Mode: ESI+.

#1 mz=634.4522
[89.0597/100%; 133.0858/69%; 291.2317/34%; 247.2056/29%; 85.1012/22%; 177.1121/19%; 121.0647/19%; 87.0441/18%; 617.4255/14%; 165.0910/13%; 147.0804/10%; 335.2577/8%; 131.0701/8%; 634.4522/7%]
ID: C33H60O10, seen as [M+NH4]+. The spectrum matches Nonoxynol-9, CCCCCCCCCc1ccc(OCCOCCOCCOCCOCCOCCOCCOCCOCCO)cc1 (MSI level 2). It comes off at 5.5 min.
Peak formulas, by exact mass: 634.4522 C33H64NO10+ precursor; 617.4255 C33H61O10+ (loss of NH3); 335.2577 C21H35O3+ from *CCOCCOCCOc1ccc(CCCCCCCCC)cc1; 291.2317 C19H31O2+ from *CCOCCOc1ccc(CCCCCCCCC)cc1; 247.2056 C17H27O+ from *CCOc1ccc(CCCCCCCCC)cc1; 177.1121 C8H17O4+ from *CCOCCOCCOCCO; 165.0910 C10H13O2+; 147.0804 C10H11O+; 133.0858 C6H13O3+ from *CCOCCOCCO; 131.0701 C6H11O3+; 121.0647 C8H9O+; 89.0597 C4H9O2+ from *CCOCCO; 87.0441 C4H7O2+; 85.1012 C6H13+ from *CCCCCC

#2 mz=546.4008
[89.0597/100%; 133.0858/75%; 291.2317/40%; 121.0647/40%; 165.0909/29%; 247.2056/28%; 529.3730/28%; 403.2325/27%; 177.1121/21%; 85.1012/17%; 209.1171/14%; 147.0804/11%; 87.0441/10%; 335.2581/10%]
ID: Ion formula C29H56NO8+; adduct and structure open. Class: Benzene and substituted derivatives. It comes off at 5.5 min.
Peak formulas, by exact mass: 529.3730 C29H53O8+ (loss of NH3); 403.2325 C20H35O8+; 291.2317 C19H31O2+; 247.2056 C17H27O+; 209.1171 C12H17O3+; 165.0909 C10H13O2+; 147.0804 C10H11O+; 121.0647 C8H9O+; 87.0441 C4H7O2+; 85.1012 C6H13+

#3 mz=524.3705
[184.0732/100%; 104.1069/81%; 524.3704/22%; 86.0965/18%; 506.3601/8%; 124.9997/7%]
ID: LPC 18:0, C26H54NO7P, [M+H]+; lysophosphatidylcholine by its class-specific fragments. It comes off at 5.5 min.
Peak formulas, by exact mass: 524.3704 C26H55NO7P+ precursor; 506.3601 C26H53NO6P+ (loss of H2O); 124.9997 C2H6O4P+; 104.1069 C5H14NO+; 86.0965 C5H12N+

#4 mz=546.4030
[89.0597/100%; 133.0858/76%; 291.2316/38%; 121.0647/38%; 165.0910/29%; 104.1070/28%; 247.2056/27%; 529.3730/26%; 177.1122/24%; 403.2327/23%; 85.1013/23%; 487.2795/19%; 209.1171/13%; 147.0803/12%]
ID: Ion formula C29H56NO8+; adduct and structure open. It comes off at 5.5 min.
Peak formulas, by exact mass: 529.3730 C29H53O8+ (loss of NH3); 403.2327 C20H35O8+; 291.2316 C19H31O2+; 247.2056 C17H27O+; 209.1171 C12H17O3+; 165.0910 C10H13O2+; 147.0803 C10H11O+; 121.0647 C8H9O+; 85.1013 C6H13+

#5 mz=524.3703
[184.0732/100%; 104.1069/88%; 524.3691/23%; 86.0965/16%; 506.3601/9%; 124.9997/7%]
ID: [M+H]+ of LPC 18:0, C26H54NO7P (rule-based lipid annotation). The spectrum gives chain length, not branching or attachment site. It comes off at 5.6 min.
Peak formulas, by exact mass: 524.3691 C26H55NO7P+ precursor; 506.3601 C26H53NO6P+ (loss of H2O); 124.9997 C2H6O4P+; 104.1069 C5H14NO+; 86.0965 C5H12N+

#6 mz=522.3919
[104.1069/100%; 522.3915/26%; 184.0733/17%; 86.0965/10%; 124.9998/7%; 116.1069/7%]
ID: Lipid LPC O-19:1 (C27H56NO6P, [M+H]+); chains and positions are not fixed. It comes off at 5.6 min.
Peak formulas, by exact mass: 522.3915 C27H57NO6P+ precursor; 124.9998 C2H6O4P+; 116.1069 C6H14NO+; 104.1069 C5H14NO+; 86.0965 C5H12N+

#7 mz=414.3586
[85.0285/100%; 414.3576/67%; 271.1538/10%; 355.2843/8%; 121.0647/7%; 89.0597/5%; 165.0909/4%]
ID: Lipid: CAR 17:0 (C24H47NO4, [M+H]+). It comes off at 5.7 min.
Peak formulas, by exact mass: 414.3576 C24H48NO4+ precursor; 355.2843 C21H39O4+ (loss of C3H9N); 165.0909 C10H13O2+; 121.0647 C8H9O+; 85.0285 C4H5O2+

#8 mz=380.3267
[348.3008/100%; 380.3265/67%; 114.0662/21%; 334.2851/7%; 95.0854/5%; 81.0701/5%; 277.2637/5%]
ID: Ion formula C22H42N3O2+; adduct and structure open. It comes off at 5.7 min.
Peak formulas, by exact mass: 380.3265 C22H42N3O2+ precursor; 348.3008 C21H38N3O+ (loss of CH4O); 334.2851 C20H36N3O+ (loss of C2H6O); 277.2637 C18H33N2+; 114.0662 C4H8N3O+; 95.0854 C7H11+; 81.0701 C6H9+

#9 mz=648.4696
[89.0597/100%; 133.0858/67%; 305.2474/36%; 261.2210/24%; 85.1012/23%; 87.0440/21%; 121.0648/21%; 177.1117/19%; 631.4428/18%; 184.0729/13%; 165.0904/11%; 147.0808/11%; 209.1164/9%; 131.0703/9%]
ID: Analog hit: Nonoxynol-9 | CCCCCCCCCc1ccc(OCCOCCOCCOCCOCCOCCOCCOCCOCCO)cc1 | [M+NH4]+ | delta +14.0157 | +CH2. Formula C34H62O10, [M+NH4]+. Likely change: one more CH2 (methylated form or homolog). The link is tentative. It comes off at 5.7 min.
Peak formulas, by exact mass: 631.4428 C34H63O10+ (loss of NH3); 305.2474 C20H33O2+; 261.2210 C18H29O+; 209.1164 C12H17O3+; 165.0904 C10H13O2+; 147.0808 C10H11O+; 131.0703 C6H11O3+; 121.0648 C8H9O+; 87.0440 C4H7O2+; 85.1012 C6H13+

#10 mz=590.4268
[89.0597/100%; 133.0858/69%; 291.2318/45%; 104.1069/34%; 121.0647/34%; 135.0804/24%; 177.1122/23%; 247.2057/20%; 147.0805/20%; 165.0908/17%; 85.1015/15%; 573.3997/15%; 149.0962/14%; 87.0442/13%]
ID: Ion formula C31H60NO9+; adduct and structure open. It comes off at 5.7 min.
Peak formulas, by exact mass: 573.3997 C31H57O9+ (loss of NH3); 291.2318 C19H31O2+; 247.2057 C17H27O+; 165.0908 C10H13O2+; 149.0962 C10H13O+; 147.0805 C10H11O+; 135.0804 C9H11O+; 121.0647 C8H9O+; 87.0442 C4H7O2+; 85.1015 C6H13+

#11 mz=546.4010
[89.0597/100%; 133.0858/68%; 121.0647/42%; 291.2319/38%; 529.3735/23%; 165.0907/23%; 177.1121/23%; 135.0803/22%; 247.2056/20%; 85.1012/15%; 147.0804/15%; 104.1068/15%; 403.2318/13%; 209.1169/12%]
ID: Ion formula C29H56NO8+; adduct and structure open. It comes off at 5.7 min.
Peak formulas, by exact mass: 529.3735 C29H53O8+ (loss of NH3); 403.2318 C20H35O8+; 291.2319 C19H31O2+; 247.2056 C17H27O+; 209.1169 C12H17O3+; 165.0907 C10H13O2+; 147.0804 C10H11O+; 135.0803 C9H11O+; 121.0647 C8H9O+; 85.1012 C6H13+

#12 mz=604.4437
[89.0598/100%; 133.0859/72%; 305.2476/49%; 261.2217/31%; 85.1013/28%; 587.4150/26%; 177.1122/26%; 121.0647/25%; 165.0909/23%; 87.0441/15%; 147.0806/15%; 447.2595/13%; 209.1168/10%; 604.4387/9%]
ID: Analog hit: Nonoxynol-9 | CCCCCCCCCc1ccc(OCCOCCOCCOCCOCCOCCOCCOCCOCCO)cc1 | [M+NH4]+ | delta -30.0106 | -CH2O. Formula C32H58O9, [M+NH4]+. Treat the relationship as a lead only. It comes off at 5.7 min.
Peak formulas, by exact mass: 604.4387 C32H62NO9+ precursor; 587.4150 C32H59O9+ (loss of NH3); 305.2476 C20H33O2+; 261.2217 C18H29O+; 209.1168 C12H17O3+; 165.0909 C10H13O2+; 147.0806 C10H11O+; 121.0647 C8H9O+; 87.0441 C4H7O2+; 85.1013 C6H13+

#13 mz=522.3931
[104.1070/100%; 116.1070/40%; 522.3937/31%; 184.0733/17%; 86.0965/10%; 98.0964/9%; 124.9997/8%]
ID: Lipid LPC O-19:1 (C27H56NO6P, [M+H]+); chains and positions are not fixed. It comes off at 5.8 min.
Peak formulas, by exact mass: 522.3937 C27H57NO6P+ precursor; 124.9997 C2H6O4P+; 116.1070 C6H14NO+; 104.1070 C5H14NO+; 98.0964 C6H12N+; 86.0965 C5H12N+

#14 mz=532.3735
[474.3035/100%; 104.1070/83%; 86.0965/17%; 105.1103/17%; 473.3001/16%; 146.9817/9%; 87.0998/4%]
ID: LPC O-18:0, C26H56NO6P, [M+Na]+ (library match). Branching and the place of the chain on the backbone are not determined. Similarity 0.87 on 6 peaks. It comes off at 5.8 min.
Peak formulas, by exact mass: 473.3001 C23H47NaO6P+ (loss of C3H9N); 146.9817 C2H5NaO4P+; 104.1070 C5H14NO+; 86.0965 C5H12N+

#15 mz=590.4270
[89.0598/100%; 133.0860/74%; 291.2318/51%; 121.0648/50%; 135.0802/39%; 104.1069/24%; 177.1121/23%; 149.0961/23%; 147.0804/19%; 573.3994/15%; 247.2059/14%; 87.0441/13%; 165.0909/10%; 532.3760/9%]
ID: Ion formula C31H60NO9+; adduct and structure open. Class: Phenol ethers. It comes off at 5.8 min.
Peak formulas, by exact mass: 573.3994 C31H57O9+ (loss of NH3); 291.2318 C19H31O2+; 247.2059 C17H27O+; 165.0909 C10H13O2+; 149.0961 C10H13O+; 147.0804 C10H11O+; 135.0802 C9H11O+; 121.0648 C8H9O+; 87.0441 C4H7O2+

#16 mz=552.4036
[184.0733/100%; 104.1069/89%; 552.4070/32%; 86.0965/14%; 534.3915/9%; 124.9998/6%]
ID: Fragments are those of a lysophosphatidylcholine. Mass fits LPC 20:0, C28H58NO7P, as [M+H]+. It comes off at 5.8 min.
Peak formulas, by exact mass: 552.4070 C28H59NO7P+ precursor; 534.3915 C28H57NO6P+ (loss of H2O); 124.9998 C2H6O4P+; 104.1069 C5H14NO+; 86.0965 C5H12N+

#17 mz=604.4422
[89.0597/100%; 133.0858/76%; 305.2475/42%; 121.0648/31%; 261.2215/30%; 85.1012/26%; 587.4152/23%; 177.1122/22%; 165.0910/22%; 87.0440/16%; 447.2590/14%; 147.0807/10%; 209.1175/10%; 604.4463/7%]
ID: Level 3: related to the [M+NH4]+ ion of Nonoxynol-9, CCCCCCCCCc1ccc(OCCOCCOCCOCCOCCOCCOCCOCCOCCO)cc1, with -CH2O (-30.0106 Da). Likely C32H58O9, observed as [M+NH4]+. The formula is firmer than the structure. It comes off at 5.8 min.
Peak formulas, by exact mass: 604.4463 C32H62NO9+ precursor; 587.4152 C32H59O9+ (loss of NH3); 305.2475 C20H33O2+; 261.2215 C18H29O+; 209.1175 C12H17O3+; 165.0910 C10H13O2+; 147.0807 C10H11O+; 121.0648 C8H9O+; 87.0440 C4H7O2+; 85.1012 C6H13+

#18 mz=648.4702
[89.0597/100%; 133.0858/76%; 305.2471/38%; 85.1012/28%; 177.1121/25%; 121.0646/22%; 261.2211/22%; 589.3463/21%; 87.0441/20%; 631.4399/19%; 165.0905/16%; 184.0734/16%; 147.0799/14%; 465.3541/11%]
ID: Ion formula C34H66NO10+; adduct and structure open. It comes off at 5.8 min.
Peak formulas, by exact mass: 631.4399 C34H63O10+ (loss of NH3); 305.2471 C20H33O2+; 261.2211 C18H29O+; 165.0905 C10H13O2+; 147.0799 C10H11O+; 121.0646 C8H9O+; 87.0441 C4H7O2+; 85.1012 C6H13+

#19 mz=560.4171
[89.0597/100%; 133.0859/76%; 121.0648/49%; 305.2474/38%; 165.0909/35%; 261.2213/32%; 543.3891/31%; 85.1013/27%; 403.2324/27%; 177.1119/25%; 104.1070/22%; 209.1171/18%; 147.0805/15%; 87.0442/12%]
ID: Ion formula C30H58NO8+; adduct and structure open. It comes off at 5.9 min.
Peak formulas, by exact mass: 543.3891 C30H55O8+ (loss of NH3); 403.2324 C20H35O8+; 305.2474 C20H33O2+; 261.2213 C18H29O+; 209.1171 C12H17O3+; 165.0909 C10H13O2+; 147.0805 C10H11O+; 121.0648 C8H9O+; 87.0442 C4H7O2+; 85.1013 C6H13+

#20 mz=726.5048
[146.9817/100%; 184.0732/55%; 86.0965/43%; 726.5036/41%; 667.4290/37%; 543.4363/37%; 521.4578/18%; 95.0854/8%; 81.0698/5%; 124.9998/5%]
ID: Lipid PC 30:1 (C38H74NO8P, [M+Na]+); chains and positions are not fixed. It comes off at 6.0 min.
Peak formulas, by exact mass: 726.5036 C38H74NNaO8P+ precursor; 667.4290 C35H65NaO8P+ (loss of C3H9N); 543.4363 C33H60NaO4+; 521.4578 C33H61O4+; 146.9817 C2H5NaO4P+; 95.0854 C7H11+; 86.0965 C5H12N+; 81.0698 C6H9+

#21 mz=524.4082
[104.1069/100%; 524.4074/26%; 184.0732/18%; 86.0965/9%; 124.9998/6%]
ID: Ion formula C27H59NO6P+; adduct and structure open. It comes off at 6.0 min.
Peak formulas, by exact mass: 524.4074 C27H59NO6P+ precursor; 124.9998 C2H6O4P+; 104.1069 C5H14NO+; 86.0965 C5H12N+

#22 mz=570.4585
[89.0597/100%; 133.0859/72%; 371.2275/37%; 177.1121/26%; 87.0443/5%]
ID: Likely formula C29H60O9 ([M+NH4]+, ion C29H64NO9+). It comes off at 6.0 min.
Peak formulas, by exact mass: 371.2275 C16H35O9+; 177.1121 C8H17O4+; 133.0859 C6H13O3+; 89.0597 C4H9O2+; 87.0443 C4H7O2+
Chance of each structure for C29H60O9 [M+NH4]+: CCCCCCCCCCCC(C)OCCOCCOCCOCCOCCOCCOCCOCCO (26%); CCCCCCCCCCCCCOCCOCCOCCOCCOCCOCCOCCOCCO (14%); CCCCCCCCCCC(CC)OCCOCCOCCOCCOCCOCCOCCOCCO (in silico) (4%); CCCCCCC(CCCCCC)OCCOCCOCCOCCOCCOCCOCCOCCO (in silico) (3%); none of these (53%)

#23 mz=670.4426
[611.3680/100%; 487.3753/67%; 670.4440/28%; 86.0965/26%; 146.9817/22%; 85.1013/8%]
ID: Likely formula C34H66NO8P ([M+Na]+, ion C34H66NNaO8P+). It comes off at 6.1 min.
Peak formulas, by exact mass: 670.4440 C34H66NNaO8P+ precursor; 611.3680 C31H57NaO8P+ (loss of C3H9N); 146.9817 C2H5NaO4P+; 86.0965 C5H12N+; 85.1013 C6H13+

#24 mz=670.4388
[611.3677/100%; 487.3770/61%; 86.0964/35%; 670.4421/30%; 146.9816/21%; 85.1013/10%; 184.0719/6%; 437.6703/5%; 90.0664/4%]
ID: Likely formula C34H66NO8P ([M+Na]+, ion C34H66NNaO8P+). It comes off at 6.1 min.
Peak formulas, by exact mass: 670.4421 C34H66NNaO8P+ precursor; 611.3677 C31H57NaO8P+ (loss of C3H9N); 146.9816 C2H5NaO4P+; 86.0964 C5H12N+; 85.1013 C6H13+

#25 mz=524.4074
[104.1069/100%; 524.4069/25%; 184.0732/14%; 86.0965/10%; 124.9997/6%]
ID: Ion formula C27H59NO6P+; adduct and structure open. It comes off at 6.2 min.
Peak formulas, by exact mass: 524.4069 C27H59NO6P+ precursor; 124.9997 C2H6O4P+; 104.1069 C5H14NO+; 86.0965 C5H12N+

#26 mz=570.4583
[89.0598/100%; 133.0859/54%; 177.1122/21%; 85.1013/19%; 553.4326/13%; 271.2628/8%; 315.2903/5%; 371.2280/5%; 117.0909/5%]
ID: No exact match. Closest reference: Polidocanol, CCCCCCCCCCCCOCCOCCOCCOCCOCCOCCOCCOCCOCCO ([M+NH4]+ 600.4681), shifted by -30.0106 (-CH2O). So [M+NH4]+ of C29H60O9. Treat the relationship as a lead only. It comes off at 6.2 min.
Peak formulas, by exact mass: 553.4326 C29H61O9+ (loss of NH3); 371.2280 C16H35O9+; 271.2628 C17H35O2+; 177.1122 C8H17O4+; 133.0859 C6H13O3+; 117.0909 C6H13O2+; 89.0598 C4H9O2+; 85.1013 C6H13+

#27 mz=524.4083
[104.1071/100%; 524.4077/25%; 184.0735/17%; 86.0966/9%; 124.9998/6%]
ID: Ion formula C27H59NO6P+; adduct and structure open. It comes off at 6.3 min.
Peak formulas, by exact mass: 524.4077 C27H59NO6P+ precursor; 124.9998 C2H6O4P+; 104.1071 C5H14NO+; 86.0966 C5H12N+

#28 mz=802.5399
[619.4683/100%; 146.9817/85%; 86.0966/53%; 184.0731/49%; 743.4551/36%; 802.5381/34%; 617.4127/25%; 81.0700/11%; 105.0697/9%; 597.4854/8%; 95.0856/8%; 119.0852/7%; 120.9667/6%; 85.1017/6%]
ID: Likely formula C44H78NO8P ([M+Na]+, ion C44H78NNaO8P+). Class: Glycerophospholipids. It comes off at 6.4 min.
Peak formulas, by exact mass: 802.5381 C44H78NNaO8P+ precursor; 617.4127 C31H63NaO8P+; 146.9817 C2H5NaO4P+; 119.0852 C9H11+; 105.0697 C8H9+; 95.0856 C7H11+; 86.0966 C5H12N+; 85.1017 C6H13+; 81.0700 C6H9+

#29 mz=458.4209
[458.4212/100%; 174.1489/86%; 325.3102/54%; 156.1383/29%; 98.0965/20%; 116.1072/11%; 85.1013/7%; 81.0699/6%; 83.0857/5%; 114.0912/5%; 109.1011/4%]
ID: Likely formula C27H55NO4 ([M+H]+, ion C27H56NO4+). It comes off at 6.6 min.
Peak formulas, by exact mass: 458.4212 C27H56NO4+ precursor; 325.3102 C21H41O2+; 174.1489 C9H20NO2+; 156.1383 C9H18NO+; 116.1072 C6H14NO+; 114.0912 C6H12NO+; 109.1011 C8H13+; 98.0965 C6H12N+; 85.1013 C6H13+; 83.0857 C6H11+; 81.0699 C6H9+
Chance of each structure for C27H55NO4 [M+H]+: CCCCCCCCCCCCCCCCCC(=O)OC(C)CN(CC(C)O)CC(C)O (in silico) (10%); none of these (90%)

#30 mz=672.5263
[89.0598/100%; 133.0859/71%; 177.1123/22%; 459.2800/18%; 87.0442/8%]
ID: Likely formula C34H70O11 ([M+NH4]+, ion C34H74NO11+). It comes off at 6.6 min.
Peak formulas, by exact mass: 459.2800 C20H43O11+; 177.1123 C8H17O4+; 133.0859 C6H13O3+; 89.0598 C4H9O2+; 87.0442 C4H7O2+
Chance of each structure for C34H70O11 [M+NH4]+: CCCCCCCCCCCCCCOCCOCCOCCOCCOCCOCCOCCOCCOCCOCCO (28%); CCCCCCCCCCCCC(C)OCCOCCOCCOCCOCCOCCOCCOCCOCCOCCO (in silico) (5%); none of these (67%)

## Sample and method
Species: Tunicata
MS platform: 6545 Q-TOF LC/MS
Preparation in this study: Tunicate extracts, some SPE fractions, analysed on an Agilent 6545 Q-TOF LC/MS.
Method: Agilent 6545 Q-TOF LC/MS
Material: tunicate
Project: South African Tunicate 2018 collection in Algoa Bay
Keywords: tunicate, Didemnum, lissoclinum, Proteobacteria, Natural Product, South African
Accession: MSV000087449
